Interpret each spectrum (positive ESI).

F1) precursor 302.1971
(95.049,79%) (C6H7O+)|(99.044,28%) (C5H7O2+)|(109.065,12%) (C7H9O+)|(113.060,12%) (C6H9O2+)|(169.086,12%) (C9H13O3+)|(175.112,21%) (C12H15O+)|(177.091,22%)|(189.127,19%) (C13H17O+)|(197.190,12%) (C13H25O+)|(207.102,12%) (C12H15O3+ loss of C3H13NO2)|(207.138,18%) (C13H19O2+ loss of C2H9NO3)|(209.117,20%) (C12H17O3+ loss of C3H11NO2)|(217.122,41%) (C14H17O2+ loss of CH11NO3)|(235.133,100%) (C14H19O3+ loss of CH9NO2)|(249.149,15%) (C15H21O3+ loss of 2 H2O + NH3)|(253.107,12%)|(267.159,47%) (C15H23O4+ loss of H2O + NH3)|(285.133,17%)
C15H28NO5+; most likely C15H24O5 as [M+NH4]+. No structure assigned. Estimated probability 0.98. RT 372 s.

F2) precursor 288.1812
(101.024,8%) (C4H5O3+)|(111.044,7%) (C6H7O2+)|(121.101,30%)|(123.081,4%)|(137.060,5%) (C8H9O2+)|(167.070,4%)|(175.112,13%) (C12H15O+)|(179.106,7%) (C11H15O2+)|(193.122,23%) (C12H17O2+ loss of C2H9NO3)|(203.106,24%) (C13H15O2+ loss of CH11NO3)|(211.133,7%) (C12H19O3+ loss of C2H7NO2)|(221.117,24%) (C13H17O3+ loss of CH9NO2)|(239.128,100%) (C13H19O4+ loss of CH7NO)|(253.144,4%) (C14H21O4+ loss of H2O + NH3)|(271.154,5%) (C14H23O5+ loss of NH3)
Ion formula C14H26NO5+; adduct and structure open. Estimated probability 1.00. RT 373 s.

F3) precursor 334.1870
(55.055,15%) (C4H7+)|(57.034,14%) (C3H5O+)|(59.049,16%) (C3H7O+)|(69.070,27%) (C5H9+)|(95.086,23%) (C7H11+)|(97.065,100%) (C6H9O+)|(99.044,28%) (C5H7O2+)|(101.060,50%) (C5H9O2+)|(109.065,29%) (C7H9O+)|(111.044,18%) (C6H7O2+)|(111.081,23%) (C7H11O+)|(113.060,65%) (C6H9O2+)|(115.076,31%) (C6H11O2+)|(123.081,23%)|(125.060,14%) (C7H9O2+)|(131.070,25%) (C6H11O3+)|(149.060,16%) (C9H9O2+)|(169.086,20%) (C9H13O3+)
C15H28NO7+; most likely C15H24O7 as [M+NH4]+. No structure assigned. Estimated probability 0.91. RT 373 s.
Structure candidates for C15H24O7 [M+NH4]+, most likely first: CC1(C)OCC(C2OC(C)(C)OC2C2OC(C)(C)OC2=O)O1: 11%; not listed: 89%

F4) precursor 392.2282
(59.049,14%) (C3H7O+)|(69.070,17%) (C5H9+)|(95.049,14%) (C6H7O+)|(95.086,22%) (C7H11+)|(97.065,100%) (C6H9O+)|(99.044,63%) (C5H7O2+)|(101.060,43%) (C5H9O2+)|(109.065,31%) (C7H9O+)|(111.044,18%) (C6H7O2+)|(111.081,21%) (C7H11O+)|(113.060,64%) (C6H9O2+)|(115.076,34%) (C6H11O2+)|(123.081,38%)|(125.060,15%) (C7H9O2+)|(137.096,17%)|(139.076,13%) (C8H11O2+)|(169.086,24%) (C9H13O3+)|(375.185,18%)
C18H34NO8+; most likely C18H30O8 as [M+NH4]+. No structure assigned. Estimated probability 0.95. RT 373 s.
Structure candidates for C18H30O8 [M+NH4]+, most likely first: CC(OCC1CO1)C(OCC1CO1)C(OCC1CO1)C(C)OCC1CO1: 7%; C(OCC(COCC1CO1)C(COCC1CO1)COCC1CO1)C1CO1: 4%; not listed: 89%

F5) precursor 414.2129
(97.065,36%) (C6H9O+)|(259.133,33%)|(273.149,33%) (C17H21O3+)|(287.128,38%) (C17H19O4+)|(301.144,56%) (C18H21O4+)|(305.138,34%) (C17H21O5+)|(319.118,37%) (C17H19O6+ loss of C3H13NO2)|(319.154,74%) (C18H23O5+ loss of C2H9NO3)|(337.128,46%) (C17H21O7+ loss of C3H11NO)|(347.149,56%) (C19H23O6+ loss of CH9NO2)|(351.144,34%) (C18H23O7+ loss of C2H9NO)|(351.181,37%) (C19H27O6+ loss of CH5NO2)|(361.165,44%) (C20H25O6+ loss of 2 H2O + NH3)|(365.122,46%)|(365.160,67%) (C19H25O7+ loss of CH7NO)|(379.175,100%) (C20H27O7+ loss of H2O + NH3)|(397.139,38%)|(397.192,49%)
C20H32NO8+; most likely C20H28O8 as [M+NH4]+. No structure assigned. Estimated probability 0.96. RT 373 s.

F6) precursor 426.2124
(97.065,41%) (C6H9O+)|(113.060,25%) (C6H9O2+)|(215.128,76%) (C11H19O4+)|(271.133,26%)|(285.149,30%) (C18H21O3+)|(299.128,26%) (C18H19O4+)|(313.144,41%) (C19H21O4+)|(317.139,25%) (C18H21O5+)|(331.155,50%) (C19H23O5+ loss of C2H9NO3)|(345.170,34%) (C20H25O5+ loss of CH7NO3)|(349.131,25%)|(349.164,25%)|(359.150,49%) (C20H23O6+ loss of CH9NO2)|(363.181,36%) (C20H27O6+ loss of CH5NO2)|(373.164,36%) (C21H25O6+ loss of 2 H2O + NH3)|(377.160,54%) (C20H25O7+ loss of CH7NO)|(391.176,100%) (C21H27O7+ loss of H2O + NH3)|(409.190,74%)
C21H32NO8+; most likely C21H28O8 as [M+NH4]+. No structure assigned. Estimated probability 0.94. RT 374 s.

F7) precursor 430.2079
(97.065,43%) (C6H9O+)|(109.065,54%) (C7H9O+)|(123.081,52%)|(169.086,59%) (C9H13O3+)|(275.128,56%)|(303.123,70%) (C17H19O5+)|(317.139,61%) (C18H21O5+)|(321.134,49%) (C17H21O6+)|(335.150,100%) (C18H23O6+ loss of C2H9NO3)|(349.128,45%) (C18H21O7+ loss of C2H11NO2)|(353.121,44%)|(353.161,53%)|(363.144,84%) (C19H23O7+ loss of CH9NO2)|(367.177,52%)|(377.158,44%)|(381.157,100%)|(395.170,92%) (C20H27O8+ loss of H2O + NH3)|(413.184,49%)
C20H32NO9+; most likely C20H28O9 as [M+NH4]+. No structure assigned. Estimated probability 0.94. RT 374 s.

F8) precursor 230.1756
(57.034,4%) (C3H5O+)|(109.101,4%) (C8H13+)|(121.101,5%)|(123.081,24%)|(135.117,14%) (C10H15+ loss of C2H9NO3)|(137.096,4%)|(149.133,10%) (C11H17+ loss of CH7NO3)|(167.143,4%) (C11H19O+ loss of CH5NO2)|(177.127,25%) (C12H17O+ loss of 2 H2O + NH3)|(195.138,100%) (C12H19O2+ loss of H2O + NH3)|(213.149,19%) (C12H21O3+ loss of NH3)
C12H24NO3+; most likely C12H20O3 as [M+NH4]+. No structure assigned. Class: Lactones. Estimated probability 0.94. RT 374 s.

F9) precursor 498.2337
(95.086,38%) (C7H11+)|(97.065,100%) (C6H9O+)|(99.044,63%) (C5H7O2+)|(101.060,40%) (C5H9O2+)|(109.065,50%) (C7H9O+)|(113.060,56%) (C6H9O2+)|(115.076,37%) (C6H11O2+)|(123.081,52%)|(311.128,30%)|(325.145,37%)|(371.150,41%) (C21H23O6+)|(385.166,42%) (C22H25O6+)|(403.180,37%)|(431.175,43%)|(445.181,41%)|(449.192,42%)|(463.197,64%) (C24H31O9+ loss of H2O + NH3)|(481.215,41%)
Ion formula C24H36NO10+; adduct and structure open. Estimated probability 0.99. RT 375 s.

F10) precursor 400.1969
(123.081,31%)|(227.107,30%)|(245.117,36%)|(259.133,39%) (C16H19O3+)|(263.128,31%) (C15H19O4+)|(273.112,47%) (C16H17O4+)|(277.144,38%) (C16H21O4+)|(287.128,56%) (C17H19O4+)|(291.123,39%) (C16H19O5+)|(305.138,83%) (C17H21O5+ loss of C2H9NO3)|(319.154,39%) (C18H23O5+ loss of CH7NO3)|(323.149,54%) (C17H23O6+ loss of C2H7NO2)|(333.133,77%) (C18H21O6+ loss of CH9NO2)|(337.165,63%) (C18H25O6+ loss of CH5NO2)|(347.148,31%) (C19H23O6+ loss of 2 H2O + NH3)|(351.144,95%) (C18H23O7+ loss of CH7NO)|(365.159,100%) (C19H25O7+ loss of H2O + NH3)|(383.170,80%) (C19H27O8+ loss of NH3)
C19H30NO8+; most likely C19H26O8 as [M+NH4]+. No structure assigned. Estimated probability 0.96. RT 376 s.

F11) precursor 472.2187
(97.065,54%) (C6H9O+)|(113.060,45%) (C6H9O2+)|(123.081,53%)|(299.128,59%)|(303.124,47%)|(317.139,70%)|(327.123,52%) (C19H19O5+)|(331.153,42%)|(345.134,83%) (C19H21O6+)|(359.149,71%) (C20H23O6+)|(363.145,65%) (C19H23O7+)|(377.160,96%) (C20H25O7+ loss of C2H9NO3)|(387.138,43%)|(395.173,43%)|(405.154,100%) (C21H25O8+ loss of CH9NO2)|(423.169,94%)|(437.180,89%) (C22H29O9+ loss of H2O + NH3)|(455.194,41%)
C22H34NO10+; most likely C22H30O10 as [M+NH4]+. No structure assigned. Estimated probability 0.94. RT 376 s.

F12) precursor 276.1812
(67.054,5%) (C5H7+)|(109.101,10%) (C8H13+)|(111.044,25%) (C6H7O2+)|(111.080,6%) (C7H11O+)|(115.039,8%) (C5H7O3+)|(121.101,9%)|(135.117,6%) (C10H15+)|(145.101,6%) (C11H13+)|(153.127,9%) (C10H17O+)|(163.112,31%) (C11H15O+)|(173.096,6%) (C12H13O+)|(181.122,44%) (C11H17O2+ loss of C2H9NO3)|(191.106,53%) (C12H15O2+ loss of CH11NO3)|(209.117,35%) (C12H17O3+ loss of CH9NO2)|(227.128,100%) (C12H19O4+ loss of CH7NO)|(241.144,35%) (C13H21O4+ loss of H2O + NH3)|(245.139,15%) (C12H21O5+ loss of CH5N)|(259.155,5%)
Ion formula C13H26NO5+; adduct and structure open. Estimated probability 1.00. RT 377 s.

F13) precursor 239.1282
(93.070,6%) (C7H9+)|(95.049,7%) (C6H7O+)|(101.060,13%)|(109.065,6%) (C7H9O+)|(111.044,8%) (C6H7O2+)|(121.101,9%)|(123.044,16%) (C7H7O2+)|(123.081,16%)|(133.101,7%) (C10H13+)|(161.096,23%) (C11H13O+ loss of C2H6O3)|(175.112,7%) (C12H15O+ loss of CH2O2 + H2O)|(179.106,38%) (C11H15O2+ loss of C2H4O2)|(181.086,6%)|(193.122,10%) (C12H17O2+ loss of CH2O2)|(203.106,6%) (C13H15O2+ loss of 2 H2O)|(207.102,54%) (C12H15O3+ loss of CH4O)|(221.117,9%) (C13H17O3+ loss of H2O)|(239.127,100%) (C13H19O4+ (precursor))
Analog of Methyl jasmonate (CCC=CCC1C(=O)CCC1CC(=O)OC); mass difference +13.9793, +O -H2. That gives C13H18O4 ([M+H]+). The formula is firmer than the structure. RT 377 s.

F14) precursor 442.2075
(59.049,100%) (C3H7O+)|(97.065,50%) (C6H9O+)|(99.044,26%) (C5H7O2+)|(113.060,35%) (C6H9O2+)|(117.091,30%) (C6H13O2+)|(131.070,40%) (C6H11O3+)|(287.129,31%)|(301.145,24%)|(315.124,38%) (C18H19O5+)|(329.140,36%)|(333.135,35%)|(347.150,39%)|(365.160,35%) (C19H25O7+ loss of C2H7NO2)|(375.145,51%) (C20H23O7+ loss of CH9NO2)|(379.177,28%)|(393.155,55%) (C20H25O8+ loss of CH7NO)|(407.167,57%)|(425.183,37%)
C21H32NO9+; most likely C21H28O9 as [M+NH4]+. No structure assigned. Estimated probability 0.92. RT 378 s.

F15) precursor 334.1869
(55.054,13%) (C4H7+)|(57.034,17%) (C3H5O+)|(59.049,15%) (C3H7O+)|(69.070,26%) (C5H9+)|(95.086,19%) (C7H11+)|(97.065,100%) (C6H9O+)|(99.044,26%) (C5H7O2+)|(101.060,58%) (C5H9O2+)|(109.065,23%) (C7H9O+)|(111.044,17%) (C6H7O2+)|(111.081,21%) (C7H11O+)|(113.060,71%) (C6H9O2+)|(115.076,29%) (C6H11O2+)|(123.081,18%)|(131.070,15%) (C6H11O3+)|(149.060,23%) (C9H9O2+)|(169.086,17%) (C9H13O3+)|(171.102,12%) (C9H15O3+)
C15H28NO7+; most likely C15H24O7 as [M+NH4]+. No structure assigned. Estimated probability 0.91. RT 379 s.
Structure candidates for C15H24O7 [M+NH4]+, most likely first: CC1(C)OCC(C2OC(C)(C)OC2C2OC(C)(C)OC2=O)O1: 11%; not listed: 89%

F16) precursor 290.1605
(101.060,24%) (C5H9O2+)|(109.065,16%) (C7H9O+)|(111.044,25%) (C6H7O2+)|(111.081,10%) (C7H11O+)|(123.081,10%)|(127.075,32%) (C7H11O2+)|(135.080,11%) (C9H11O+)|(139.112,16%) (C9H15O+)|(153.091,11%) (C9H13O2+)|(167.107,20%) (C10H15O2+)|(169.086,100%) (C9H13O3+)|(171.102,44%) (C9H15O3+)|(185.117,19%) (C10H17O3+)|(199.096,14%) (C10H15O4+ loss of C3H9NO2)|(213.112,16%) (C11H17O4+ loss of C2H7NO2)|(227.128,33%) (C12H19O4+ loss of CH5NO2)|(241.107,39%) (C12H17O5+ loss of CH7NO)|(273.134,27%) (C13H21O6+ loss of NH3)
Ion formula C13H24NO6+; adduct and structure open. Estimated probability 0.99. RT 379 s.

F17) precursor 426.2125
(97.065,53%) (C6H9O+)|(99.044,26%) (C5H7O2+)|(109.065,27%) (C7H9O+)|(113.060,30%) (C6H9O2+)|(123.080,28%)|(285.149,31%) (C18H21O3+)|(299.128,30%) (C18H19O4+)|(313.144,37%) (C19H21O4+)|(317.139,32%) (C18H21O5+)|(331.154,66%) (C19H23O5+ loss of C2H9NO3)|(345.171,42%) (C20H25O5+ loss of CH7NO3)|(349.164,29%) (C19H25O6+ loss of C2H7NO2)|(359.149,58%) (C20H23O6+ loss of CH9NO2)|(363.182,41%)|(373.165,38%) (C21H25O6+ loss of 2 H2O + NH3)|(377.161,71%)|(391.176,100%) (C21H27O7+ loss of H2O + NH3)|(409.190,81%)
C21H32NO8+; most likely C21H28O8 as [M+NH4]+. No structure assigned. Estimated probability 0.94. RT 380 s.

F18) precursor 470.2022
(97.065,28%) (C6H9O+)|(99.044,27%) (C5H7O2+)|(215.128,100%) (C11H19O4+)|(287.128,28%) (C17H19O4+)|(315.123,34%)|(329.139,25%) (C19H21O5+)|(343.118,31%) (C19H19O6+)|(361.129,26%) (C19H21O7+)|(375.141,39%)|(375.186,27%)|(393.151,25%)|(403.130,32%)|(403.184,28%) (C18H29NO9+•)|(407.168,24%)|(421.143,51%)|(435.162,42%)|(435.215,41%)|(453.164,32%)
Ion formula C22H32NO10+; adduct and structure open. Estimated probability 0.90. RT 380 s.

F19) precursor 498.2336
(95.086,31%) (C7H11+)|(97.065,100%) (C6H9O+)|(99.044,61%) (C5H7O2+)|(101.060,36%) (C5H9O2+)|(109.065,41%) (C7H9O+)|(113.060,37%) (C6H9O2+)|(123.081,39%)|(325.144,31%)|(343.155,32%)|(371.150,44%)|(385.166,33%) (C22H25O6+)|(403.181,45%)|(417.194,31%)|(431.173,59%)|(445.183,31%)|(449.186,58%)|(463.200,63%)|(481.212,46%)
C24H36NO10+; most likely C24H32O10 as [M+NH4]+. No structure assigned. Estimated probability 0.91. RT 381 s.

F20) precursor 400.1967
(123.080,30%)|(245.118,43%)|(259.133,31%) (C16H19O3+)|(273.112,45%) (C16H17O4+)|(277.144,30%) (C16H21O4+)|(287.128,35%) (C17H19O4+)|(291.123,34%) (C16H19O5+)|(305.138,73%) (C17H21O5+ loss of C2H9NO3)|(319.117,28%) (C17H19O6+ loss of C2H11NO2)|(319.154,29%) (C18H23O5+ loss of CH7NO3)|(323.149,54%) (C17H23O6+ loss of C2H7NO2)|(333.133,63%) (C18H21O6+ loss of CH9NO2)|(337.165,39%) (C18H25O6+ loss of CH5NO2)|(347.149,27%) (C19H23O6+ loss of 2 H2O + NH3)|(351.143,100%) (C18H23O7+ loss of CH7NO)|(365.159,89%) (C19H25O7+ loss of H2O + NH3)|(365.197,35%)|(383.170,69%) (C19H27O8+ loss of NH3)
C19H30NO8+; most likely C19H26O8 as [M+NH4]+. No structure assigned. Estimated probability 0.96. RT 382 s.

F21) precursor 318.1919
(91.054,28%) (C7H7+)|(95.086,18%) (C7H11+)|(97.065,87%) (C6H9O+)|(99.044,100%) (C5H7O2+)|(101.060,50%) (C5H9O2+)|(109.065,18%) (C7H9O+)|(113.060,17%) (C6H9O2+)|(115.076,47%) (C6H11O2+)|(123.081,24%)|(125.060,13%) (C7H9O2+)|(137.096,17%)|(157.086,47%) (C8H13O3+)|(169.086,17%) (C9H13O3+)|(183.101,13%) (C10H15O3+)|(226.217,18%)|(251.128,19%) (C14H19O4+ loss of CH9NO2)|(283.155,16%) (C15H23O5+ loss of H2O + NH3)|(301.166,16%)
Ion formula C15H28NO6+; adduct and structure open. Estimated probability 0.98. RT 382 s.

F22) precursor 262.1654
(93.070,5%) (C7H9+)|(107.086,14%) (C8H11+)|(125.096,16%) (C8H13O+)|(135.080,15%) (C9H11O+)|(153.091,100%) (C9H13O2+)|(167.107,13%) (C10H15O2+ loss of C2H9NO3)|(171.101,5%) (C9H15O3+ loss of C3H9NO2)|(181.086,55%) (C10H13O3+ loss of C2H11NO2)|(185.117,6%) (C10H17O3+ loss of C2H7NO2)|(199.096,46%) (C10H15O4+ loss of C2H9NO)|(213.112,63%) (C11H17O4+ loss of CH7NO)
C12H24NO5+; most likely C12H20O5 as [M+NH4]+. No structure assigned. Estimated probability 0.99. RT 383 s.
Structure candidates for C12H20O5 [M+NH4]+, most likely first: dimethyl 4-oxodecanedioate, COC(=O)CCCCCC(=O)CCC(=O)OC: 42%; dimethyl 5-oxodecanedioate, COC(=O)CCCCC(=O)CCCC(=O)OC: 4%; not listed: 54%

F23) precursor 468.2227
(95.086,42%) (C7H11+)|(97.065,100%) (C6H9O+)|(99.044,84%) (C5H7O2+)|(101.060,46%) (C5H9O2+)|(109.065,39%) (C7H9O+)|(113.060,51%) (C6H9O2+)|(123.080,61%)|(341.138,38%) (C20H21O5+)|(355.154,48%) (C21H23O5+)|(359.149,39%) (C20H23O6+)|(373.165,69%) (C21H25O6+ loss of C2H9NO3)|(387.179,43%) (C22H27O6+ loss of CH7NO3)|(391.179,40%)|(401.159,63%) (C22H25O7+ loss of CH9NO2)|(415.168,39%)|(419.177,50%)|(433.186,85%) (C23H29O8+ loss of H2O + NH3)|(451.201,73%)
C23H34NO9+; most likely C23H30O9 as [M+NH4]+. No structure assigned. Estimated probability 0.97. RT 383 s.

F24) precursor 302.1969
(99.044,23%) (C5H7O2+)|(101.060,38%) (C5H9O2+)|(109.065,71%) (C7H9O+)|(111.044,27%) (C6H7O2+)|(113.060,35%) (C6H9O2+)|(123.081,24%)|(169.086,26%) (C9H13O3+)|(189.127,27%) (C13H17O+)|(207.138,31%) (C13H19O2+ loss of C2H9NO3)|(217.122,26%) (C14H17O2+ loss of CH11NO3)|(221.154,31%) (C14H21O2+ loss of CH7NO3)|(235.133,90%) (C14H19O3+ loss of CH9NO2)|(249.148,62%) (C15H21O3+ loss of 2 H2O + NH3)|(253.144,29%) (C14H21O4+ loss of CH7NO)|(267.123,24%)|(267.159,100%) (C15H23O4+ loss of H2O + NH3)|(285.133,37%)|(285.169,25%) (C15H25O5+ loss of NH3)
Ion formula C15H28NO5+; adduct and structure open. Estimated probability 1.00. RT 383 s.

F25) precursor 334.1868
(69.070,22%) (C5H9+)|(95.086,19%) (C7H11+)|(97.065,94%) (C6H9O+)|(99.044,29%) (C5H7O2+)|(101.060,46%) (C5H9O2+)|(109.065,26%) (C7H9O+)|(111.081,21%) (C7H11O+)|(113.060,59%) (C6H9O2+)|(115.076,38%) (C6H11O2+)|(123.081,22%)|(125.060,20%) (C7H9O2+)|(157.086,39%) (C8H13O3+)|(169.086,19%) (C9H13O3+)|(179.070,38%) (C10H11O3+)|(221.081,20%) (C12H13O4+)|(225.112,47%) (C12H17O4+)|(253.107,100%) (C13H17O5+ loss of C2H11NO2)|(285.133,21%) (C14H21O6+ loss of CH7NO)
Best ion formula, uncertain: C15H28NO7+. Estimated probability 0.81. RT 385 s.

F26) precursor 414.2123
(259.133,36%)|(273.149,35%) (C17H21O3+)|(287.128,44%) (C17H19O4+)|(301.144,56%) (C18H21O4+)|(319.118,34%) (C17H19O6+ loss of C3H13NO2)|(319.155,74%) (C18H23O5+ loss of C2H9NO3)|(329.139,33%) (C19H21O5+ loss of CH11NO3)|(333.170,38%) (C19H25O5+ loss of CH7NO3)|(337.128,48%) (C17H21O7+ loss of C3H11NO)|(337.166,33%)|(347.149,76%) (C19H23O6+ loss of CH9NO2)|(351.181,36%) (C19H27O6+ loss of CH5NO2)|(361.164,35%) (C20H25O6+ loss of 2 H2O + NH3)|(365.122,45%)|(365.160,77%) (C19H25O7+ loss of CH7NO)|(379.175,100%) (C20H27O7+ loss of H2O + NH3)|(397.147,38%)|(397.186,63%) (C20H29O8+ loss of NH3)
C20H32NO8+; most likely C20H28O8 as [M+NH4]+. No structure assigned. Estimated probability 0.98. RT 385 s.

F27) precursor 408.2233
(57.034,18%) (C3H5O+)|(59.049,21%) (C3H7O+)|(69.070,18%) (C5H9+)|(95.086,26%) (C7H11+)|(97.065,100%) (C6H9O+)|(99.044,46%) (C5H7O2+)|(101.060,53%) (C5H9O2+)|(109.065,33%) (C7H9O+)|(111.044,20%) (C6H7O2+)|(111.081,18%) (C7H11O+)|(113.060,51%) (C6H9O2+)|(115.076,39%) (C6H11O2+)|(123.081,29%)|(131.070,20%) (C6H11O3+)|(273.185,18%)|(347.222,41%)|(373.163,23%)|(391.175,31%)
C18H34NO9+; most likely C18H30O9 as [M+NH4]+. No structure assigned. Estimated probability 0.95. RT 386 s.

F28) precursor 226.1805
(55.054,7%) (C4H7+)|(57.070,6%) (C4H9+)|(67.054,7%) (C5H7+)|(69.070,8%) (C5H9+)|(81.070,19%) (C6H9+)|(83.086,20%) (C6H11+)|(93.070,6%) (C7H9+)|(95.086,16%) (C7H11+)|(97.101,12%) (C7H13+)|(107.086,12%) (C8H11+)|(121.101,10%)|(124.112,7%) (C8H14N+)|(163.148,26%) (C12H19+ loss of CH5NO2)|(173.132,7%)|(180.174,53%) (C12H22N+ loss of CH2O2)|(181.158,10%) (C12H21O+ loss of CH3NO)|(198.185,10%)|(226.180,100%) (C13H24NO2+ (precursor))
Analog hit: FA 13:1;O2 | [M+H-H2O]+ | delta -0.9840 | +HN -O. That gives C13H24NO2+. Probably O replaced by NH (such as acid to amide); the site is not known. The link is tentative. RT 387 s.

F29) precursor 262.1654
(93.070,6%) (C7H9+)|(107.086,14%) (C8H11+)|(125.096,15%) (C8H13O+)|(135.080,15%) (C9H11O+)|(153.091,100%) (C9H13O2+)|(167.107,15%) (C10H15O2+ loss of C2H9NO3)|(169.086,7%) (C9H13O3+ loss of C3H11NO2)|(171.102,6%) (C9H15O3+ loss of C3H9NO2)|(181.086,61%) (C10H13O3+ loss of C2H11NO2)|(185.117,8%) (C10H17O3+ loss of C2H7NO2)|(199.096,53%) (C10H15O4+ loss of C2H9NO)|(213.112,75%) (C11H17O4+ loss of CH7NO)
C12H24NO5+; most likely C12H20O5 as [M+NH4]+. No structure assigned. Estimated probability 0.98. RT 388 s.
Structure candidates for C12H20O5 [M+NH4]+, most likely first: dimethyl 4-oxodecanedioate, COC(=O)CCCCCC(=O)CCC(=O)OC: 42%; dimethyl 5-oxodecanedioate, COC(=O)CCCCC(=O)CCCC(=O)OC: 4%; not listed: 54%

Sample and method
Listed for the study as a whole: environmental samples, Synechococcus
Acquired on: Q Exactive
Study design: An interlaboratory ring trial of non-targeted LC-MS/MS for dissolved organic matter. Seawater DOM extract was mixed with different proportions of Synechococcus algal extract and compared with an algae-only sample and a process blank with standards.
Sample: method: positive mode, Q Exactive, MS2 DDA; material: marine DOM extract with 15 ug/mL algae extract added
Project: DOM LCMS Interlab Ring Trial - Lab 2
Keywords: Interlab DOM LCMS ring trial
